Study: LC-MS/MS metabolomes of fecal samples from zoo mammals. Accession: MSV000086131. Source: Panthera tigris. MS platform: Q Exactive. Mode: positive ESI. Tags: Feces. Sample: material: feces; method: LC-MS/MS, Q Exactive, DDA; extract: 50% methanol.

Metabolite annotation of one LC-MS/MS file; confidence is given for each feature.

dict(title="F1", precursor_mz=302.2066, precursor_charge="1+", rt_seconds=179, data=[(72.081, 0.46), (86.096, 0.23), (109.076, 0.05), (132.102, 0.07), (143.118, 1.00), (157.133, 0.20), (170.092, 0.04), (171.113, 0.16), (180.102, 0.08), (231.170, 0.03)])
C14H28N3O4+; most likely C14H27N3O4 as [M+H]+. No structure assigned. (p = 0.98).
Peak formulas, by exact mass: 171.113 C8H15N2O2+ loss of C6H13NO2 | 157.133 C8H17N2O+ loss of C6H11NO3 | 143.118 C7H15N2O+ loss of C7H13NO3 | 132.102 C6H14NO2+ loss of C8H14N2O2 | 109.076 C6H9N2+ loss of C8H19NO4 | 86.096 C5H12N+ | 72.081 C4H10N+
Ranked candidates for C14H27N3O4 [M+H]+: 0.17 Ala-Val-Ile, CCC(C)C(NC(=O)C(NC(=O)C(C)N)C(C)C)C(=O)O | 0.12 Ala-Val-Leu, CC(C)CC(NC(=O)C(NC(=O)C(C)N)C(C)C)C(=O)O | 0.71 none of these

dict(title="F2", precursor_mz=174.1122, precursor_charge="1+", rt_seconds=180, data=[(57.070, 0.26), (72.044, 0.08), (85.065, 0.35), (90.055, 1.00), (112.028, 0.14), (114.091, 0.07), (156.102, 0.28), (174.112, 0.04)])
C8H16NO3+; most likely C8H15NO3 as [M+H]+. No structure assigned. Class: Carboxylic acids and derivatives. (p = 0.99).
Peak formulas, by exact mass: 174.112 C8H16NO3+ (precursor) | 156.102 C8H14NO2+ loss of H2O | 114.091 C6H12NO+ loss of C2H4O2 | 90.055 C3H8NO2+ loss of C5H8O | 85.065 C5H9O+ loss of C3H7NO2 | 72.044 C3H6NO+ loss of C5H10O2 | 57.070 C4H9+ loss of C4H7NO3

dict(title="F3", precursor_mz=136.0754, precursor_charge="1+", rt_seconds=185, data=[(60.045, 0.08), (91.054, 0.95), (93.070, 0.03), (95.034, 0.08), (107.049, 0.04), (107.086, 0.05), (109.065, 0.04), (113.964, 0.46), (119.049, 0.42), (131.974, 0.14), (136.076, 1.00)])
Ion formula C8H10NO+; adduct and structure open. May be an in-source fragment. (p = 1.00).
Peak formulas, by exact mass: 136.076 C8H10NO+ (precursor) | 119.049 C8H7O+ loss of NH3 | 91.054 C7H7+ loss of CH3NO | 60.045 C2H6NO+ loss of C6H4

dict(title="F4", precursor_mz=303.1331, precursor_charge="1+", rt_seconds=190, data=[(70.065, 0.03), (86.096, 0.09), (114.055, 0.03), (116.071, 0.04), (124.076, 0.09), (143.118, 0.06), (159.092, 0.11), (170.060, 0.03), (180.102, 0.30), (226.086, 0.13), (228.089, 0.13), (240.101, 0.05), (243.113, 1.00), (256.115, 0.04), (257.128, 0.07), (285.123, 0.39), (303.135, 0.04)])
Ion formula C16H19N2O4+; adduct and structure open. (p = 1.00).
Peak formulas, by exact mass: 303.135 C16H19N2O4+ (precursor) | 285.123 C16H17N2O3+ loss of H2O | 257.128 C15H17N2O2+ loss of CH2O2 | 243.113 C14H15N2O2+ loss of C2H4O2 | 240.101 C15H14NO2+ loss of CH5NO2 | 228.089 C13H12N2O2+• | 226.086 C14H12NO2+ loss of C2H7NO2 | 180.102 C10H14NO2+ loss of C6H5NO2 | 159.092 C10H11N2+ loss of C6H8O4 | 124.076 C7H10NO+ loss of C9H9NO3 | 86.096 C5H12N+

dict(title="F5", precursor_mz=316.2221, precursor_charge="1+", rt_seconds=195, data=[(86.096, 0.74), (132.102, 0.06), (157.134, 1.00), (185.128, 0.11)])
C15H30N3O4+; most likely C15H29N3O4 as [M+H]+. No structure assigned. (p = 0.99).
Peak formulas, by exact mass: 185.128 C9H17N2O2+ loss of C6H13NO2 | 157.134 C8H17N2O+ loss of C7H13NO3 | 132.102 C6H14NO2+ loss of C9H16N2O2 | 86.096 C5H12N+
Ranked candidates for C15H29N3O4 [M+H]+: 0.08 Ala-Ile-Ile, CCC(C)C(NC(=O)C(NC(=O)C(C)N)C(C)CC)C(=O)O | 0.06 Ala-Ile-Leu, CCC(C)C(NC(=O)C(C)N)C(=O)NC(CC(C)C)C(=O)O | 0.05 Ala-Leu-Ile, CCC(C)C(NC(=O)C(CC(C)C)NC(=O)C(C)N)C(=O)O | 0.03 Ala-Leu-Leu, CC(C)CC(NC(=O)C(CC(C)C)NC(=O)C(C)N)C(=O)O | 0.78 none of these

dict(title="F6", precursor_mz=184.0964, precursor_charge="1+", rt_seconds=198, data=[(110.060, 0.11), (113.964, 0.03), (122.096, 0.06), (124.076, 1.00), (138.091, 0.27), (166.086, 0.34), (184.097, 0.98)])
C9H14NO3+; most likely C9H13NO3 as [M+H]+. No structure assigned. (p = 0.92).
Peak formulas, by exact mass: 184.097 C9H14NO3+ (precursor) | 166.086 C9H12NO2+ loss of H2O | 138.091 C8H12NO+ loss of CH2O2 | 124.076 C7H10NO+ loss of C2H4O2 | 122.096 C8H12N+ loss of CH2O3 | 110.060 C6H8NO+ loss of C3H6O2
Ranked candidates for C9H13NO3 [M+H]+: 0.07 CC1(C)OC(=O)C2C(=O)NCCC21 | 0.04 O=C(O)CC12CCCN1C(=O)CC2 (in silico) | 0.89 none of these

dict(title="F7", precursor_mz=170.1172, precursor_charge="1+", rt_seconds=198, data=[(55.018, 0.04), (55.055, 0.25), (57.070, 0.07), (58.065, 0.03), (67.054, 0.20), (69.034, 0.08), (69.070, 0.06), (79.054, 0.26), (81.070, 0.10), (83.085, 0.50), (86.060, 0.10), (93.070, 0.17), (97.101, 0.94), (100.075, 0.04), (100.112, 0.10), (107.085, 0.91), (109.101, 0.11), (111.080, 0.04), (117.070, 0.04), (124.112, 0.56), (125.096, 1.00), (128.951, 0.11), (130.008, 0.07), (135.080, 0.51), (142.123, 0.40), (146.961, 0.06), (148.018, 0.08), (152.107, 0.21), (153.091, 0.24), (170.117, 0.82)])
Ion formula C9H16NO2+; adduct and structure open. (p = 1.00).
Peak formulas, by exact mass: 170.117 C9H16NO2+ (precursor) | 153.091 C9H13O2+ loss of NH3 | 152.107 C9H14NO+ loss of H2O | 142.123 C8H16NO+ loss of CO | 135.080 C9H11O+ loss of H2O + NH3 | 125.096 C8H13O+ loss of CH3NO | 124.112 C8H14N+ loss of CH2O2 | 117.070 C9H9+ loss of 2 H2O + NH3 | 111.080 C7H11O+ loss of C2H5NO | 109.101 C8H13+ loss of CH3NO2 | 107.085 C8H11+ loss of CH5NO2 | 100.112 C6H14N+ loss of C3H2O2 | 100.075 C5H10NO+ loss of C4H6O | 97.101 C7H13+ loss of C2H3NO2 | 93.070 C7H9+ loss of C2H7NO2 | 86.060 C4H8NO+ loss of C5H8O | 83.085 C6H11+ loss of C3H5NO2 | 81.070 C6H9+ loss of C3H7NO2 | 79.054 C6H7+ loss of C3H9NO2 | 69.070 C5H9+ loss of C4H7NO2 | 69.034 C4H5O+ loss of C5H11NO | 67.054 C5H7+ loss of C4H9NO2 | 57.070 C4H9+ loss of C5H7NO2 | 55.055 C4H7+ loss of C5H9NO2

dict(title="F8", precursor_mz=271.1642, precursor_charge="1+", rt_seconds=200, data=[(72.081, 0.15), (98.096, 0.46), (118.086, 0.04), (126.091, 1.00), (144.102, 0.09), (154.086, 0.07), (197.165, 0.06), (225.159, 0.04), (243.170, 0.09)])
Ion formula C13H23N2O4+; adduct and structure open. (p = 0.97).
Peak formulas, by exact mass: 243.170 C12H23N2O3+ loss of CO | 197.165 C11H21N2O+ loss of C2H2O3 | 154.086 C8H12NO2+ loss of C5H11NO2 | 144.102 C7H14NO2+ loss of C6H9NO2 | 126.091 C7H12NO+ loss of C6H11NO3 | 98.096 C6H12N+ loss of C7H11NO4 | 72.081 C4H10N+ loss of C9H13NO4

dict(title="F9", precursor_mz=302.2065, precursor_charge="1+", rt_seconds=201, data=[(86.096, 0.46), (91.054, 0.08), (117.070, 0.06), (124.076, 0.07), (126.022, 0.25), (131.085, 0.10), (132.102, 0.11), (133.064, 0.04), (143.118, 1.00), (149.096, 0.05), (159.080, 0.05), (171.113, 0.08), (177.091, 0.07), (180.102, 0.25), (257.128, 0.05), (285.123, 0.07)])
C14H28N3O4+; most likely C14H27N3O4 as [M+H]+. No structure assigned. (p = 0.95).
Peak formulas, by exact mass: 177.091 C11H13O2+ loss of C3H15N3O2 | 171.113 C8H15N2O2+ loss of C6H13NO2 | 159.080 C11H11O+ loss of C3H17N3O3 | 149.096 C10H13O+ loss of C4H15N3O3 | 143.118 C7H15N2O+ loss of C7H13NO3 | 132.102 C6H14NO2+ loss of C8H14N2O2 | 131.085 C10H11+ loss of C4H17N3O4 | 124.076 C7H10NO+ loss of C7H18N2O3 | 117.070 C9H9+ loss of C5H19N3O4 | 91.054 C7H7+ | 86.096 C5H12N+
Ranked candidates for C14H27N3O4 [M+H]+: 0.07 Gly-Ile-Ile, CCC(C)C(NC(=O)C(NC(=O)CN)C(C)CC)C(=O)O | 0.04 Gly-Leu-Ile, CCC(C)C(NC(=O)C(CC(C)C)NC(=O)CN)C(=O)O | 0.03 Gly-Ile-Leu, CCC(C)C(NC(=O)CN)C(=O)NC(CC(C)C)C(=O)O | 0.86 none of these

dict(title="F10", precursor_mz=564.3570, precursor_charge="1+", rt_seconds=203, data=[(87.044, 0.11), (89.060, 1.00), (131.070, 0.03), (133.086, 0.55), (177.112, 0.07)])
Formula C24H50O13, ion [M+NH4]+. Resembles dodecaethylene glycol (OCCOCCOCCOCCOCCOCCOCCOCCOCCOCCOCCOCCO) but not peak for peak; possibly an isomer.
Peak formulas, by exact mass: 177.112 C8H17O4+ | 133.086 C6H13O3+ | 131.070 C6H11O3+ | 89.060 C4H9O2+ | 87.044 C4H7O2+

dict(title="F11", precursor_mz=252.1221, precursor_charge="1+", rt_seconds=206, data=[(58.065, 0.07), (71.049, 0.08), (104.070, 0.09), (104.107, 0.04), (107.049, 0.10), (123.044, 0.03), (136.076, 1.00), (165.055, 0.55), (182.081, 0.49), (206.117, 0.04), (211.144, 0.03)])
[M+H]+, C13H17NO4, N(C(=O)CCC)C(Cc1ccc(O)cc1)C(=O)O, Tyr-C4:0 [level 2] Regioisomers cannot be ruled out by MS2.
Peak formulas, by exact mass: 206.117 C12H16NO2+ loss of CH2O2 | 182.081 C9H12NO3+ (*NC(Cc1ccc(O)cc1)C(=O)O) | 165.055 C9H9O3+ (*C(Cc1ccc(O)cc1)C(=O)O) | 136.076 C8H10NO+ tyrosine immonium | 123.044 C7H7O2+ loss of C6H11NO2 | 71.049 C4H7O+ (*C(=O)CCC)

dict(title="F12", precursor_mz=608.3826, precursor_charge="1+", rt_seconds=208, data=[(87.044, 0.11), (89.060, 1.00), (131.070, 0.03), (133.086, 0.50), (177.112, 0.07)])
Level 3: C26H54O14 | [M+NH4]+ | HO-PEG13-OH or isomer | OCCOCCOCCOCCOCCOCCOCCOCCOCCOCCOCCOCCOCCO.
Peak formulas, by exact mass: 177.112 C8H17O4+ | 133.086 C6H13O3+ | 89.060 C4H9O2+ | 87.044 C4H7O2+

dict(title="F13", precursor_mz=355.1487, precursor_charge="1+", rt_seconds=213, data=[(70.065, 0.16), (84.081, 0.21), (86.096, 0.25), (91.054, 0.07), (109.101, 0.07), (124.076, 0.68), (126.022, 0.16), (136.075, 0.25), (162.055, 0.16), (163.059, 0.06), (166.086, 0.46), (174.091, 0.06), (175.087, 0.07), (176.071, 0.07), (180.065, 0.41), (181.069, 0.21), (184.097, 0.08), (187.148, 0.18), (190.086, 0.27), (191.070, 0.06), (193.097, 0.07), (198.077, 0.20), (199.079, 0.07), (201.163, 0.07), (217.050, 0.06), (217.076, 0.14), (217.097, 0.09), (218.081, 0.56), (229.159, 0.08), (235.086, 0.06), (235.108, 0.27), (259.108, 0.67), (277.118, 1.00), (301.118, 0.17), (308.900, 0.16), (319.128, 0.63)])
C16H23N2O7+; most likely C16H22N2O7 as [M+H]+. No structure assigned. (p = 0.80).
Peak formulas, by exact mass: 319.128 C16H19N2O5+ loss of 2 H2O | 301.118 C16H17N2O4+ loss of 3 H2O | 277.118 C14H17N2O4+ loss of C2H6O3 | 259.108 C14H15N2O3+ loss of C2H8O4 | 235.108 C12H15N2O3+ loss of C4H8O4 | 235.086 C15H11N2O+ loss of CH12O6 | 218.081 C12H12NO3+ loss of C4H11NO4 | 217.097 C12H13N2O2+ loss of C4H10O5 | 201.163 C15H21+ loss of CH2N2O7 | 198.077 C9H12NO4+ loss of C7H11NO3 | 193.097 C10H13N2O2+ loss of C6H10O5 | 191.070 C11H11O3+ loss of C5H12N2O4 | 190.086 C11H12NO2+ loss of C5H11NO5 | 187.148 C14H19+ loss of C2H4N2O7 | 184.097 C9H14NO3+ loss of C7H9NO4 | 180.065 C9H10NO3+ loss of C7H13NO4 | 176.071 C10H10NO2+ loss of C6H13NO5 | 175.087 C10H11N2O+ loss of C6H12O6 | 174.091 C11H12NO+ loss of C5H11NO6 | 166.086 C9H12NO2+ loss of C7H11NO5 | 162.055 C9H8NO2+ loss of C7H15NO5 | 136.075 C8H10NO+ | 124.076 C7H10NO+ | 109.101 C8H13+ | 91.054 C7H7+ | 86.096 C5H12N+ | 84.081 C5H10N+ | 70.065 C4H8N+
Ranked candidates for C16H22N2O7 [M+H]+: 0.12 O=C(CNc1ccccc1N1CCOCC1=O)C(O)C(O)C(O)CO (in silico) | 0.07 O=C(CNc1ccc(N2CCOCC2=O)cc1)C(O)C(O)C(O)CO (in silico) | 0.81 none of these

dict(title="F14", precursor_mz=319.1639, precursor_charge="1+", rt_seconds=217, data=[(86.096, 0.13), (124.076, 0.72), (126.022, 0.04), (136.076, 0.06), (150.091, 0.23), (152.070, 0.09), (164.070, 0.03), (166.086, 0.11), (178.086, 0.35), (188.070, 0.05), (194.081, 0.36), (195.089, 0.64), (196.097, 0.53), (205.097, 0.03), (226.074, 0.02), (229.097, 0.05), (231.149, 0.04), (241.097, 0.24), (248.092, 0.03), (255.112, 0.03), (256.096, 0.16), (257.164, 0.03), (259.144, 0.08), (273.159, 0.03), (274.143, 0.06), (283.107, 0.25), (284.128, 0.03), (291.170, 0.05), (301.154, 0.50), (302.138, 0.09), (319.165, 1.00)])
Ion formula C17H23N2O4+; adduct and structure open. (p = 0.98).
Peak formulas, by exact mass: 319.165 C17H23N2O4+ (precursor) | 302.138 C17H20NO4+ loss of NH3 | 301.154 C17H21N2O3+ loss of H2O | 291.170 C16H23N2O3+ loss of CO | 274.143 C16H20NO3+ loss of CH3NO | 259.144 C15H19N2O2+ loss of C2H4O2 | 256.096 C15H14NO3+ loss of C2H9NO | 255.112 C15H15N2O2+ loss of C2H8O2 | 248.092 C13H14NO4+ loss of C4H9N | 241.097 C14H13N2O2+ loss of C3H10O2 | 231.149 C14H19N2O+ loss of C3H4O3 | 229.097 C13H13N2O2+ loss of C4H10O2 | 205.097 C11H13N2O2+ loss of C6H10O2 | 196.097 C10H14NO3+ loss of C7H9NO | 195.089 C10H13NO3+• | 194.081 C10H12NO3+ loss of C7H11NO | 188.070 C11H10NO2+ loss of C6H13NO2 | 178.086 C10H12NO2+ loss of C7H11NO2 | 166.086 C9H12NO2+ loss of C8H11NO2 | 152.070 C8H10NO2+ loss of C9H13NO2 | 150.091 C9H12NO+ loss of C8H11NO3 | 136.076 C8H10NO+ loss of C9H13NO3 | 124.076 C7H10NO+ loss of C10H13NO3 | 86.096 C5H12N+

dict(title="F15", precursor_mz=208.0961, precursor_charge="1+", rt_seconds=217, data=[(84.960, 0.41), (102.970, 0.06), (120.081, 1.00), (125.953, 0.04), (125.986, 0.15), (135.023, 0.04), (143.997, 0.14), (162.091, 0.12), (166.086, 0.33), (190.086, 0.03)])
Best structure, with high confidence: N-acetylphenylalanine, CC(=O)NC(Cc1ccccc1)C(=O)O (C11H13NO3, [M+H]+). (p = 0.93).
Peak formulas, by exact mass: 166.086 C9H12NO2+ loss of C2H2O | 162.091 C10H12NO+ loss of CH2O2 | 120.081 C8H10N+ phenylalanine immonium
Ranked candidates for C11H13NO3 [M+H]+: 0.93 N-acetylphenylalanine, CC(=O)NC(Cc1ccccc1)C(=O)O | 0.07 none of these

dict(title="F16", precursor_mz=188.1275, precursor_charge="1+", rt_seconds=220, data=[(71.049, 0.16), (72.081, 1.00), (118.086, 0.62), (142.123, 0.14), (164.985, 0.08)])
C9H18NO3+; most likely C9H17NO3 as [M+H]+. No structure assigned. Class: Carboxylic acids and derivatives. (p = 0.98).
Peak formulas, by exact mass: 142.123 C8H16NO+ loss of CH2O2 | 118.086 C5H12NO2+ loss of C4H6O | 72.081 C4H10N+ loss of C5H8O3 | 71.049 C4H7O+ loss of C5H11NO2
Ranked candidates for C9H17NO3 [M+H]+: 0.06 2-(butanoylamino)pentanoic acid, CCCC(=O)NC(CCC)C(=O)O | 0.06 3-methyl-2-(2-methylpropanoylamino)butanoic acid, CC(C)C(=O)NC(C(=O)O)C(C)C | 0.04 Val-C4:0, CCCC(=O)NC(C(=O)O)C(C)C (in silico) | 0.84 none of these

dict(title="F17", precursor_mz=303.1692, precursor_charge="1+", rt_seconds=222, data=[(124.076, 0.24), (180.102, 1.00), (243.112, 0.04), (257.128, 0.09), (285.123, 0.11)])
Ion formula probably C17H23N2O3+. (p = 0.53).
Peak formulas, by exact mass: 257.128 C15H17N2O2+ loss of C2H6O | 243.112 C14H15N2O2+ loss of C3H8O | 180.102 C10H14NO2+ loss of C7H9NO | 124.076 C7H10NO+ loss of C10H13NO2

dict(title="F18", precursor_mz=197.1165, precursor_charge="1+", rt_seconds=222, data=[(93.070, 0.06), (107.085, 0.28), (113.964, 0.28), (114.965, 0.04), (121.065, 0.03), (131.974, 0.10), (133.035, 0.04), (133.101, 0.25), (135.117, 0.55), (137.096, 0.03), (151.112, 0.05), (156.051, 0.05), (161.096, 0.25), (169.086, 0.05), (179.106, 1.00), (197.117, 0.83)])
Level 2: Loliolide | C11H16O3 | [M+H]+ | CC1(C)CC(O)CC2(C)OC(=O)C=C12. (Organoheterocyclic compounds / Benzofurans).
Peak formulas, by exact mass: 197.117 C11H17O3+ (precursor) | 179.106 C11H15O2+ loss of H2O | 161.096 C11H13O+ loss of 2 H2O | 151.112 C10H15O+ loss of CH2O2 | 137.096 C9H13O+ loss of C2H4O2 | 135.117 C10H15+ loss of CH2O3 | 133.101 C10H13+ loss of CH2O2 + H2O | 121.065 C8H9O+ loss of C3H8O2 | 107.085 C8H11+ loss of C3H6O3 | 93.070 C7H9+ loss of C4H8O3
